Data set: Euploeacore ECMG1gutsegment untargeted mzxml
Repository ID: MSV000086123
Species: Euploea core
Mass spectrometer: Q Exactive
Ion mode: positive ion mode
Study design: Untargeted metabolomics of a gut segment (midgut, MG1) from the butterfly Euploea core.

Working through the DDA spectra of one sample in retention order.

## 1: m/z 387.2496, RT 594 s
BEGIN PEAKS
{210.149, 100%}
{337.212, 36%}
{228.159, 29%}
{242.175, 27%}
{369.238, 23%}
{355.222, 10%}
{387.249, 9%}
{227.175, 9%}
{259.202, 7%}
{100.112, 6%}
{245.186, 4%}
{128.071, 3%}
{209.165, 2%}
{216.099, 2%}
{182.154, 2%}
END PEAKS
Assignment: The ion is C19H35N2O6+.
Peak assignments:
- 387.249: C19H35N2O6+ precursor
- 369.238: C19H33N2O5+ (loss of H2O)
- 355.222: C18H31N2O5+ (loss of CH4O)
- 337.212: C18H29N2O4+ (loss of CH6O2)
- 259.202: C13H27N2O3+
- 245.186: C12H25N2O3+
- 242.175: C13H24NO3+
- 228.159: C12H22NO3+
- 227.175: C12H23N2O2+
- 210.149: C12H20NO2+
- 100.112: C6H14N+

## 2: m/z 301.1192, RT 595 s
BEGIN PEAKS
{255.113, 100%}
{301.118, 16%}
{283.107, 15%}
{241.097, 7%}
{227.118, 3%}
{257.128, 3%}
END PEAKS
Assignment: The ion is C16H17N2O4+.
Peak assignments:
- 301.118: C16H17N2O4+ precursor
- 283.107: C16H15N2O3+ (loss of H2O)
- 255.113: C15H15N2O2+ (loss of CH2O2)
- 241.097: C14H13N2O2+ (loss of C2H4O2)

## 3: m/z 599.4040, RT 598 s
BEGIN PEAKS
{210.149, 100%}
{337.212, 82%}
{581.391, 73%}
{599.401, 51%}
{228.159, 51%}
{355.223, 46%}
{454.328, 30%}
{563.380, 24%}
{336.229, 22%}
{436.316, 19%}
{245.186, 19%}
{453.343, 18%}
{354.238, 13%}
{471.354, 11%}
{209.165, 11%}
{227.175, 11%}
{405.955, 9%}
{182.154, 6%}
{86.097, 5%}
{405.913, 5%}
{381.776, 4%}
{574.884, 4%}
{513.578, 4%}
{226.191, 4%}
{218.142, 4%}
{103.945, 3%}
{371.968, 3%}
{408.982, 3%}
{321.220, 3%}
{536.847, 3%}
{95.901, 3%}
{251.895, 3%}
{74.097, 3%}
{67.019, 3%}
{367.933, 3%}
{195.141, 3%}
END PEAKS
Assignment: Ion C30H55N4O8+, likely [M+H]+ of C30H54N4O8; structure open.
Possible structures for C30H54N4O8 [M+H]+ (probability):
- O=C(O)CCCCC(=O)NCCCCCCNC(=O)CCCCC(=O)NCCCCCCNC(=O)CCCCC(=O)O (in silico) 0.10
- other 0.90
Peak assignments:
- 599.401: C30H55N4O8+ precursor
- 581.391: C30H53N4O7+ (loss of H2O)
- 563.380: C30H51N4O6+ (loss of 2 H2O)
- 471.354: C24H47N4O5+
- 454.328: C24H44N3O5+
- 436.316: C24H42N3O4+
- 355.223: C18H31N2O5+
- 354.238: C18H32N3O4+
- 337.212: C18H29N2O4+
- 336.229: C18H30N3O3+
- 245.186: C12H25N2O3+
- 228.159: C12H22NO3+
- 227.175: C12H23N2O2+
- 210.149: C12H20NO2+
- 209.165: C12H21N2O+
- 182.154: C11H20NO+
- 86.097: C5H12N+

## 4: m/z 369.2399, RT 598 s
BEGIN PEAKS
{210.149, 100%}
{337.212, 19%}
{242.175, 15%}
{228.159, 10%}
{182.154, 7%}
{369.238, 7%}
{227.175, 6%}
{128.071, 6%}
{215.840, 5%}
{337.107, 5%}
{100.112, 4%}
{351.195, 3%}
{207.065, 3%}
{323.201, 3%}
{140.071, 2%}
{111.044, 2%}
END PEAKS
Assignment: The ion is C19H33N2O5+.
Peak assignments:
- 369.238: C19H33N2O5+ precursor
- 337.212: C18H29N2O4+ (loss of CH4O)
- 242.175: C13H24NO3+
- 228.159: C12H22NO3+
- 227.175: C12H23N2O2+
- 210.149: C12H20NO2+
- 182.154: C11H20NO+
- 128.071: C6H10NO2+

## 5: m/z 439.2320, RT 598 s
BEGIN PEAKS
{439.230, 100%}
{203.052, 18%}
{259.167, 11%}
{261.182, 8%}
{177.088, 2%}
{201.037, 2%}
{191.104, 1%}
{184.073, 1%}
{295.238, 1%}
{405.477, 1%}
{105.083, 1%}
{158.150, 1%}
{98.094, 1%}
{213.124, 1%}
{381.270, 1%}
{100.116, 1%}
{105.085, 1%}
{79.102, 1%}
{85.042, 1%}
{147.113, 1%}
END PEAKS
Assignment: Ion C21H36NaO8+, likely [M+Na]+ of C21H36O8; structure open. Likely class: Prenol lipids.
Peak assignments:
- 439.230: C21H36NaO8+ precursor
- 261.182: C15H26NaO2+
- 259.167: C15H24NaO2+
- 203.052: C6H12NaO6+
- 201.037: C6H10NaO6+
- 191.104: C10H16NaO2+
- 177.088: C9H14NaO2+

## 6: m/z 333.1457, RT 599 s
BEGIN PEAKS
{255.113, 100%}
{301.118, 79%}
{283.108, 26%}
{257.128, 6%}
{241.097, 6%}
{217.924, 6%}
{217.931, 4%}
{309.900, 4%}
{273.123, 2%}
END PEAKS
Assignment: Ion C17H21N2O5+, likely [M+H]+ of C17H20N2O5; structure open.
Peak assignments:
- 301.118: C16H17N2O4+ (loss of CH4O)
- 283.108: C16H15N2O3+ (loss of CH6O2)
- 257.128: C15H17N2O2+ (loss of C2H4O3)
- 255.113: C15H15N2O2+ (loss of C2H6O3)
- 241.097: C14H13N2O2+ (loss of C3H8O3)

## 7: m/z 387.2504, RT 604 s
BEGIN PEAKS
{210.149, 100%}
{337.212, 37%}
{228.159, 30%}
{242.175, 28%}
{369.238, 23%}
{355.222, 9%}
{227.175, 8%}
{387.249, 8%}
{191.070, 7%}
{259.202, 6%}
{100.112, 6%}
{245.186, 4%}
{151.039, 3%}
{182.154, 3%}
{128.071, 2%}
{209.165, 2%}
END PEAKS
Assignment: Ion C19H35N2O6+, likely [M+H]+ of C19H34N2O6; structure open.
Peak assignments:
- 387.249: C19H35N2O6+ precursor
- 369.238: C19H33N2O5+ (loss of H2O)
- 355.222: C18H31N2O5+ (loss of CH4O)
- 337.212: C18H29N2O4+ (loss of CH6O2)
- 259.202: C13H27N2O3+
- 242.175: C13H24NO3+
- 228.159: C12H22NO3+
- 227.175: C12H23N2O2+
- 210.149: C12H20NO2+
- 191.070: C11H11O3+
- 100.112: C6H14N+

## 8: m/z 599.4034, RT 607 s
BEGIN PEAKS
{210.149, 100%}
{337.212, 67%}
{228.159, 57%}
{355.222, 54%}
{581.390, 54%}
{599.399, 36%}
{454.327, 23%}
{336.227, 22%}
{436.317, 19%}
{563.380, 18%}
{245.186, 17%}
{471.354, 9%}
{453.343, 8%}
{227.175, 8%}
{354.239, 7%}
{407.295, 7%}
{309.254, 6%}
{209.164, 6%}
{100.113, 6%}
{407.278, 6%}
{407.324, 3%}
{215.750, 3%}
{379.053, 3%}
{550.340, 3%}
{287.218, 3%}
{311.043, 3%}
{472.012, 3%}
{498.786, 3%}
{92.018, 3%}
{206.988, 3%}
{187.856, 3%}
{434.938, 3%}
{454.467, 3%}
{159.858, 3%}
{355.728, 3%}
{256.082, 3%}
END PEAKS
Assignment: Ion C30H55N4O8+, likely [M+H]+ of C30H54N4O8; structure open.
Possible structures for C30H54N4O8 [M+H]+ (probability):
- O=C(O)CCCCC(=O)NCCCCCCNC(=O)CCCCC(=O)NCCCCCCNC(=O)CCCCC(=O)O (in silico) 0.10
- other 0.90
Peak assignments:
- 599.399: C30H55N4O8+ precursor
- 581.390: C30H53N4O7+ (loss of H2O)
- 563.380: C30H51N4O6+ (loss of 2 H2O)
- 471.354: C24H47N4O5+
- 454.327: C24H44N3O5+
- 436.317: C24H42N3O4+
- 407.295: C28H39O2+
- 355.222: C18H31N2O5+
- 354.239: C18H32N3O4+
- 337.212: C18H29N2O4+
- 336.227: C18H30N3O3+
- 309.254: C18H33N2O2+
- 245.186: C12H25N2O3+
- 228.159: C12H22NO3+
- 227.175: C12H23N2O2+
- 210.149: C12H20NO2+
- 209.164: C12H21N2O+
- 100.113: C6H14N+

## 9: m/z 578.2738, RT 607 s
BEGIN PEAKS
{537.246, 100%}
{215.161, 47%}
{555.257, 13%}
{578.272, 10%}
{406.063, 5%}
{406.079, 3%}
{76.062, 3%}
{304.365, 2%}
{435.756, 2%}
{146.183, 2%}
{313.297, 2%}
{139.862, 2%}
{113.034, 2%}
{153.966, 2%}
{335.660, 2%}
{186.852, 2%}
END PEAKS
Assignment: Not annotated.

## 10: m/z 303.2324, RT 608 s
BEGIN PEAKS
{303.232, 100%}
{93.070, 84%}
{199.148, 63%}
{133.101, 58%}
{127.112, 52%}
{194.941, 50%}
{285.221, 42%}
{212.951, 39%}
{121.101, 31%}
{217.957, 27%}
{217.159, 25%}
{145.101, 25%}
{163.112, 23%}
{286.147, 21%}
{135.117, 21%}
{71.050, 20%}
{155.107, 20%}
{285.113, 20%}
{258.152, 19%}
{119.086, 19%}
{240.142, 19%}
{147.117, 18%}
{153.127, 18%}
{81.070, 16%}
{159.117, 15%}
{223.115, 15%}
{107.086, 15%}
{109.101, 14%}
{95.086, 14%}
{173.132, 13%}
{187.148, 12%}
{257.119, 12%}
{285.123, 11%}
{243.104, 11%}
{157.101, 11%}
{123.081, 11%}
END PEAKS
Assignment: The ion is C20H31O2+.
Peak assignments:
- 303.232: C20H31O2+ precursor
- 285.221: C20H29O+ (loss of H2O)
- 217.159: C15H21O+ (loss of C5H10O)
- 199.148: C15H19+
- 187.148: C14H19+
- 173.132: C13H17+
- 163.112: C11H15O+
- 159.117: C12H15+
- 157.101: C12H13+
- 155.107: C9H15O2+
- 153.127: C10H17O+
- 147.117: C11H15+
- 145.101: C11H13+
- 135.117: C10H15+
- 133.101: C10H13+
- 127.112: C8H15O+
- 123.081: C8H11O+
- 121.101: C9H13+
- 119.086: C9H11+
- 109.101: C8H13+
- 107.086: C8H11+
- 95.086: C7H11+
- 93.070: C7H9+
- 81.070: C6H9+
- 71.050: C4H7O+

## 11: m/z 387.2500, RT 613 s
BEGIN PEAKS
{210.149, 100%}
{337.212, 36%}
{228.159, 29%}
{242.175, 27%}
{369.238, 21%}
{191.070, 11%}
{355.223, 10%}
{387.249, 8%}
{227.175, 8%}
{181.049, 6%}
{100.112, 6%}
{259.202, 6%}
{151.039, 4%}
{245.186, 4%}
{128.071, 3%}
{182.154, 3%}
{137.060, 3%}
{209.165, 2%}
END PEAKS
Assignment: Ion C19H35N2O6+, likely [M+H]+ of C19H34N2O6; structure open.
Peak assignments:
- 387.249: C19H35N2O6+ precursor
- 369.238: C19H33N2O5+ (loss of H2O)
- 355.223: C18H31N2O5+ (loss of CH4O)
- 337.212: C18H29N2O4+ (loss of CH6O2)
- 259.202: C13H27N2O3+
- 245.186: C12H25N2O3+
- 242.175: C13H24NO3+
- 228.159: C12H22NO3+
- 227.175: C12H23N2O2+
- 210.149: C12H20NO2+
- 191.070: C11H11O3+
- 181.049: C9H9O4+
- 151.039: C8H7O3+
- 100.112: C6H14N+

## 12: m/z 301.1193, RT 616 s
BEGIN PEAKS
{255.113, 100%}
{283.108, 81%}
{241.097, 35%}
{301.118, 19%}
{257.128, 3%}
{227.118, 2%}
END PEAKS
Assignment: The ion is C16H17N2O4+.
Peak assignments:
- 301.118: C16H17N2O4+ precursor
- 283.108: C16H15N2O3+ (loss of H2O)
- 255.113: C15H15N2O2+ (loss of CH2O2)
- 241.097: C14H13N2O2+ (loss of C2H4O2)

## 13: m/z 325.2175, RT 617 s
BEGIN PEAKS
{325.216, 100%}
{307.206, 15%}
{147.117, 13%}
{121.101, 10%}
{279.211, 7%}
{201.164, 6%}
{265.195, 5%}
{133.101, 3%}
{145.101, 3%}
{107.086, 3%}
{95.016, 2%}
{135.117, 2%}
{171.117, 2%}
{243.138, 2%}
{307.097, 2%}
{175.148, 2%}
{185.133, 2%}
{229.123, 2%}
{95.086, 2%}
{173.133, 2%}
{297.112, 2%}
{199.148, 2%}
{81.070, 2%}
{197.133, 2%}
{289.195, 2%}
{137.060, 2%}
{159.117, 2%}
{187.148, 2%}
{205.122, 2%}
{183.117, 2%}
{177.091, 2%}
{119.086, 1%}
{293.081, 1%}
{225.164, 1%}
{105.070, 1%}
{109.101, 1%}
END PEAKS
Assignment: The ion is C22H29O2+.
Peak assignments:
- 325.216: C22H29O2+ precursor
- 307.206: C22H27O+ (loss of H2O)
- 289.195: C22H25+ (loss of 2 H2O)
- 279.211: C21H27+ (loss of CH2O2)
- 265.195: C20H25+ (loss of C2H4O2)
- 243.138: C16H19O2+ (loss of C6H10)
- 229.123: C15H17O2+ (loss of C7H12)
- 225.164: C17H21+
- 205.122: C13H17O2+
- 201.164: C15H21+
- 199.148: C15H19+
- 197.133: C15H17+
- 187.148: C14H19+
- 185.133: C14H17+
- 183.117: C14H15+
- 177.091: C11H13O2+
- 175.148: C13H19+
- 173.133: C13H17+
- 171.117: C13H15+
- 159.117: C12H15+
- 147.117: C11H15+
- 145.101: C11H13+
- 137.060: C8H9O2+
- 135.117: C10H15+
- 133.101: C10H13+
- 121.101: C9H13+
- 119.086: C9H11+
- 109.101: C8H13+
- 107.086: C8H11+
- 105.070: C8H9+
- 95.086: C7H11+
- 81.070: C6H9+

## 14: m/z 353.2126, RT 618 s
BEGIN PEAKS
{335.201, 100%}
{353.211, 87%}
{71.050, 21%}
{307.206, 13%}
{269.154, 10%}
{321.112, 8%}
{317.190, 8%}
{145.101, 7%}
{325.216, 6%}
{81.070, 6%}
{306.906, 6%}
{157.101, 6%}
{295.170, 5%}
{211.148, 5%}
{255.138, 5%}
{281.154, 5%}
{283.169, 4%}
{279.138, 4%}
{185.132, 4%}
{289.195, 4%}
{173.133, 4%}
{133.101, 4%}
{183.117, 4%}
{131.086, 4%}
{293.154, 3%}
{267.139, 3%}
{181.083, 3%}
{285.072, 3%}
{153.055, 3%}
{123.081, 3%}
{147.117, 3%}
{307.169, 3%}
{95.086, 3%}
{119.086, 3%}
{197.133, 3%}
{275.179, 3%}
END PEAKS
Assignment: The ion is C23H29O3+.
Peak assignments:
- 353.211: C23H29O3+ precursor
- 335.201: C23H27O2+ (loss of H2O)
- 325.216: C22H29O2+ (loss of CO)
- 317.190: C23H25O+ (loss of 2 H2O)
- 307.206: C22H27O+ (loss of CH2O2)
- 295.170: C20H23O2+ (loss of C3H6O)
- 283.169: C19H23O2+ (loss of C4H6O)
- 281.154: C19H21O2+ (loss of C4H8O)
- 279.138: C19H19O2+ (loss of C4H10O)
- 269.154: C18H21O2+ (loss of C5H8O)
- 255.138: C17H19O2+ (loss of C6H10O)
- 211.148: C16H19+
- 185.132: C14H17+
- 157.101: C12H13+
- 145.101: C11H13+
- 81.070: C6H9+
- 71.050: C4H7O+

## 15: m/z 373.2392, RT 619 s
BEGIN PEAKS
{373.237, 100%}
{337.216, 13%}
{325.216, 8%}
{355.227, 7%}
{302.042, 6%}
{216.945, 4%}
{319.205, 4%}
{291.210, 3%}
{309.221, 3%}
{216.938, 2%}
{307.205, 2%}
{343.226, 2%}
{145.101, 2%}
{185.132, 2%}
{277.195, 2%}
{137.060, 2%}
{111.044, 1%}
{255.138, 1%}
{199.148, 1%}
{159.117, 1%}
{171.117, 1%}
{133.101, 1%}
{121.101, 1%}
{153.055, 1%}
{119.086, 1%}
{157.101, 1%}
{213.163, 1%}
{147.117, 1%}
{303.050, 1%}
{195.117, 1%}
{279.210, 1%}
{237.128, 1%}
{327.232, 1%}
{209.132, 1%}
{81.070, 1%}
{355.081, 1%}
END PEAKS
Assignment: The ion is C23H33O4+. Likely class: Steroids and steroid derivatives.
Peak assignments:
- 373.237: C23H33O4+ precursor
- 355.227: C23H31O3+ (loss of H2O)
- 343.226: C22H31O3+ (loss of CH2O)
- 337.216: C23H29O2+ (loss of 2 H2O)
- 327.232: C22H31O2+ (loss of CH2O2)
- 325.216: C22H29O2+ (loss of CH4O2)
- 319.205: C23H27O+ (loss of 3 H2O)
- 309.221: C22H29O+ (loss of CH2O2 + H2O)
- 307.205: C22H27O+ (loss of CH6O3)
- 291.210: C22H27+ (loss of CH6O4)
- 279.210: C21H27+ (loss of C2H6O4)
- 277.195: C21H25+ (loss of C2H8O4)
- 255.138: C17H19O2+
- 213.163: C16H21+
- 209.132: C16H17+
- 199.148: C15H19+
- 195.117: C15H15+
- 185.132: C14H17+
- 171.117: C13H15+
- 159.117: C12H15+
- 157.101: C12H13+
- 153.055: C8H9O3+
- 147.117: C11H15+
- 145.101: C11H13+
- 137.060: C8H9O2+
- 133.101: C10H13+
- 121.101: C9H13+
- 119.086: C9H11+
- 111.044: C6H7O2+
- 81.070: C6H9+

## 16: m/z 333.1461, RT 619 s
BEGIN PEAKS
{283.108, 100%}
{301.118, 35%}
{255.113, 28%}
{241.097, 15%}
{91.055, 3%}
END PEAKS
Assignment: Ion C17H21N2O5+, likely [M+H]+ of C17H20N2O5; structure open.
Peak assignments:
- 301.118: C16H17N2O4+ (loss of CH4O)
- 283.108: C16H15N2O3+ (loss of CH6O2)
- 255.113: C15H15N2O2+ (loss of C2H6O3)
- 241.097: C14H13N2O2+ (loss of C3H8O3)

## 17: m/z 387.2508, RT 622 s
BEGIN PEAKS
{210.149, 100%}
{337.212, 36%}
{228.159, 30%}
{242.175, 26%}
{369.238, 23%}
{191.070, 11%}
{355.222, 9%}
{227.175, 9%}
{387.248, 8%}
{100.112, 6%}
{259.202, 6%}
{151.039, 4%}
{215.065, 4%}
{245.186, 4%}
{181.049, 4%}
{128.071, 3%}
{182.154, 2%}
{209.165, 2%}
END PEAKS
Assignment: Ion C19H35N2O6+, likely [M+H]+ of C19H34N2O6; structure open.
Peak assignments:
- 387.248: C19H35N2O6+ precursor
- 369.238: C19H33N2O5+ (loss of H2O)
- 355.222: C18H31N2O5+ (loss of CH4O)
- 337.212: C18H29N2O4+ (loss of CH6O2)
- 259.202: C13H27N2O3+
- 245.186: C12H25N2O3+
- 242.175: C13H24NO3+
- 228.159: C12H22NO3+
- 227.175: C12H23N2O2+
- 210.149: C12H20NO2+
- 191.070: C11H11O3+
- 181.049: C9H9O4+
- 151.039: C8H7O3+
- 100.112: C6H14N+

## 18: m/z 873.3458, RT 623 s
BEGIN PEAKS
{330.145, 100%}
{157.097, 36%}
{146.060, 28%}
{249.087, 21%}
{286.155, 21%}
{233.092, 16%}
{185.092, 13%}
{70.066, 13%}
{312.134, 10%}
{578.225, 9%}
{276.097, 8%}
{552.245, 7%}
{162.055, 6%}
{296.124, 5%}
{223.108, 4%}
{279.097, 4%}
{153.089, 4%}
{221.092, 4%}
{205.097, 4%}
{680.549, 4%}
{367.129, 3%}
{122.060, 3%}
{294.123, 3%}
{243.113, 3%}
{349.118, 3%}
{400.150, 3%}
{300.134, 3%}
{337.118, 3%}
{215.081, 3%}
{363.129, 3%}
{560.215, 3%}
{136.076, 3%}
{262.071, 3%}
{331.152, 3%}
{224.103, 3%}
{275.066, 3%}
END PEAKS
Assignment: Unknown.
